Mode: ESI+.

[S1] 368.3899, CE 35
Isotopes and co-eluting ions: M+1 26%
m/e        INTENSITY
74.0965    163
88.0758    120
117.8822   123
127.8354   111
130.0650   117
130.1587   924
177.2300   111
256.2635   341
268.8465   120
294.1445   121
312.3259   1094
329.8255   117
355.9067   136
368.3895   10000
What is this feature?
Likely formula C24H49NO ([M+H]+, ion C24H50NO+). Likely class: Fatty Acyls. tR 376 s.
Ranked candidates for C24H49NO [M+H]+: N,N-dibutylhexadecanamide, CCCCCCCCCCCCCCCC(=O)N(CCCC)CCCC, p=0.50 | none of these, p=0.50
Peaks: 74.0965: C4H12N+ | 88.0758: C4H10NO+ | 130.1587: C8H20N+ | 256.2635: C16H34NO+ | 312.3259: C20H42NO+ (C4H8 lost) | 368.3895: precursor

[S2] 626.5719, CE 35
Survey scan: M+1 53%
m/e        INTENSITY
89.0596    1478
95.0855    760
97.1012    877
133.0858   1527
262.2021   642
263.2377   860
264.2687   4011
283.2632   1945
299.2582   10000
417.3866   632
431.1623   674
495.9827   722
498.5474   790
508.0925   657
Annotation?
Ion formula C38H76NO5+; adduct and structure open. Likely class: Glycerolipids. tR 377 s.
Peaks: 95.0855: C7H11+ | 97.1012: C7H13+ | 263.2377: C18H31O+ | 264.2687: C18H34N+ | 283.2632: C18H35O2+ | 299.2582: C18H35O3+

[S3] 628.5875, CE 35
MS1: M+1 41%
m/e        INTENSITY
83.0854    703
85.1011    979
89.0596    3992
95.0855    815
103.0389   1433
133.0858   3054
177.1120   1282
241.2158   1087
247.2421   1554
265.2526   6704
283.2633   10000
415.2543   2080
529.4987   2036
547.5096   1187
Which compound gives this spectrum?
Likely formula C38H74O5 ([M+NH4]+, ion C38H78NO5+). tR 377 s.
Peaks: 83.0854: C6H11+ | 85.1011: C6H13+ | 95.0855: C7H11+ | 103.0389: C4H7O3+ | 241.2158: C15H29O2+ | 247.2421: C18H31+ | 265.2526: C18H33O+ | 283.2633: C18H35O2+ | 529.4987: C36H65O2+ (C2H13NO3 lost) | 547.5096: C36H67O3+ (C2H11NO2 lost)

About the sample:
Sample origin: Homo sapiens
Mass spectrometer: Obitrap ID-X Tribrid
Study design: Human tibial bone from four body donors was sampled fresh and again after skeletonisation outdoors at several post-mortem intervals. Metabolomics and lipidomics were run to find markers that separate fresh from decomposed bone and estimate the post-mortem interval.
Clinical group: deceased body donor
Decomposition stage: Skeletonised
Time: 834 days post-mortem
Material: tibial bone
Method: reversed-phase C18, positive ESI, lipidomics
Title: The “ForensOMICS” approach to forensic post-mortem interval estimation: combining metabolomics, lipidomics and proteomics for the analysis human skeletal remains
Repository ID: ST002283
